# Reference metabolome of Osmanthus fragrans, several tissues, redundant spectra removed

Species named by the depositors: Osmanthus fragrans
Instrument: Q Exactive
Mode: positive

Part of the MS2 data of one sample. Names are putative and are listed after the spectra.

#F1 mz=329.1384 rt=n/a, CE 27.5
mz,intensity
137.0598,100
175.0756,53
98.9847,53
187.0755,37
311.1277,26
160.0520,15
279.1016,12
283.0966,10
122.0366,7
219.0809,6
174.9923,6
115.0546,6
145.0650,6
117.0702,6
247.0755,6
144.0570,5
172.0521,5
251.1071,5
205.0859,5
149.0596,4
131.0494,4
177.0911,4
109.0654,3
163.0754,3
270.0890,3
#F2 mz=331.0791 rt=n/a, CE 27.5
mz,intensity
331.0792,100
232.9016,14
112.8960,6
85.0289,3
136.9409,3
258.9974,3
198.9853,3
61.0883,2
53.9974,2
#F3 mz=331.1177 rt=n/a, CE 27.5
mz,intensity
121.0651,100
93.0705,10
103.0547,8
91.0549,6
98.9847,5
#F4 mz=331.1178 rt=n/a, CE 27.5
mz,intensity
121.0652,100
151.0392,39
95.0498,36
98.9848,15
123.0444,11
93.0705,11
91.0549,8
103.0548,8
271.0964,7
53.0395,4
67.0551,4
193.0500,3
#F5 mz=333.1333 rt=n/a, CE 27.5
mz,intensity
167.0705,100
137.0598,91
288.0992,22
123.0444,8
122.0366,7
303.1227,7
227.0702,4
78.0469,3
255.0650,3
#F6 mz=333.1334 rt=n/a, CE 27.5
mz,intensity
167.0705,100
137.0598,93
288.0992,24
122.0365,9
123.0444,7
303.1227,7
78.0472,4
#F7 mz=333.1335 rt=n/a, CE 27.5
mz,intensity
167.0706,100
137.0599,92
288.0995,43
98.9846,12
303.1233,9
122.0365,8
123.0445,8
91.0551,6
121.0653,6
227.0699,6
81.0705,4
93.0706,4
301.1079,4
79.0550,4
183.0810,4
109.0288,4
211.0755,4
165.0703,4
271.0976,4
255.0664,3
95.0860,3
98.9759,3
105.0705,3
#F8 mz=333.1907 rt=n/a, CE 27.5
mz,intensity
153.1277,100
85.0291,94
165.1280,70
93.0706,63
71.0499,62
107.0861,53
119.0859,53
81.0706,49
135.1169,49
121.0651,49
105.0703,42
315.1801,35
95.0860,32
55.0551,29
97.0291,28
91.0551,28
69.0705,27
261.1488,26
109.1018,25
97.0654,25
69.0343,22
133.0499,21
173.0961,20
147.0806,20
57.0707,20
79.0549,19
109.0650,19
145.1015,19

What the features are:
F1 (329.1384): Composition C19H21O5+; not identified further.
Assigned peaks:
  311.1277 C19H19O4+ (loss of H2O)
  283.0966 C17H15O4+ (loss of C2H6O)
  279.1016 C18H15O3+ (loss of CH6O2)
  251.1071 C17H15O2+ (loss of C2H6O3)
  247.0755 C17H11O2+ (loss of C2H10O3)
  219.0809 C16H11O+ (loss of C3H10O4)
  205.0859 C12H13O3+ (loss of C7H8O2)
  187.0755 C12H11O2+ (loss of C7H10O3)
  175.0756 C11H11O2+ (loss of C8H10O3)
  160.0520 C10H8O2+•
  149.0596 C9H9O2+ (loss of C10H12O3)
  145.0650 C10H9O+ (loss of C9H12O4)
  137.0598 C8H9O2+ (loss of C11H12O3)
  117.0702 C9H9+
  115.0546 C9H7+
F2 (331.0791): Unknown.
F3 (331.1177): C18H19O6+; most likely C18H18O6 as [M+H]+. No structure assigned.
Assigned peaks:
  121.0651 C8H9O+
  103.0547 C8H7+
  93.0705 C7H9+
  91.0549 C7H7+
F4 (331.1178): Composition C18H19O6+; not identified further.
Assigned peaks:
  271.0964 C16H15O4+ (loss of C2H4O2)
  151.0392 C8H7O3+ (loss of C10H12O3)
  123.0444 C7H7O2+
  121.0652 C8H9O+
  103.0548 C8H7+
  95.0498 C6H7O+
  93.0705 C7H9+
  91.0549 C7H7+
F5 (333.1333): Composition C18H21O6+; not identified further.
Assigned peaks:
  303.1227 C17H19O5+ (loss of CH2O)
  288.0992 C16H16O5+•
  167.0705 C9H11O3+ (loss of C9H10O3)
  137.0598 C8H9O2+ (loss of C10H12O4)
  123.0444 C7H7O2+
F6 (333.1334): Composition C18H21O6+; not identified further.
Assigned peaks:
  303.1227 C17H19O5+ (loss of CH2O)
  288.0992 C16H16O5+•
  167.0705 C9H11O3+ (loss of C9H10O3)
  137.0598 C8H9O2+ (loss of C10H12O4)
  123.0444 C7H7O2+
F7 (333.1335): Composition C18H21O6+; not identified further.
Assigned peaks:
  303.1233 C17H19O5+ (loss of CH2O)
  301.1079 C17H17O5+ (loss of CH4O)
  288.0995 C16H16O5+•
  227.0699 C14H11O3+ (loss of C4H10O3)
  183.0810 C13H11O+ (loss of C5H10O5)
  167.0706 C9H11O3+ (loss of C9H10O3)
  137.0599 C8H9O2+ (loss of C10H12O4)
  123.0445 C7H7O2+
  121.0653 C8H9O+
  93.0706 C7H9+
  91.0551 C7H7+
  81.0705 C6H9+
  79.0550 C6H7+
F8 (333.1907): C16H29O7+; most likely C16H28O7 as [M+H]+. No structure assigned.
Assigned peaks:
  315.1801 C16H27O6+ (loss of H2O)
  261.1488 C16H21O3+ (loss of H8O4)
  173.0961 C12H13O+ (loss of C4H16O6)
  165.1280 C11H17O+ (loss of C5H12O6)
  153.1277 C10H17O+ (loss of C6H12O6)
  147.0806 C10H11O+ (loss of C6H18O6)
  145.1015 C11H13+ (loss of C5H16O7)
  135.1169 C10H15+ (loss of C6H14O7)
  133.0499 C5H9O4+
  121.0651 C8H9O+
  119.0859 C9H11+
  109.1018 C8H13+
  109.0650 C7H9O+
  107.0861 C8H11+
  105.0703 C8H9+
  97.0654 C6H9O+
  97.0291 C5H5O2+
  95.0860 C7H11+
  93.0706 C7H9+
  91.0551 C7H7+
  85.0291 C4H5O2+
  81.0706 C6H9+
  79.0549 C6H7+
  71.0499 C4H7O+
  69.0705 C5H9+
  69.0343 C4H5O+
  57.0707 C4H9+
  55.0551 C4H7+
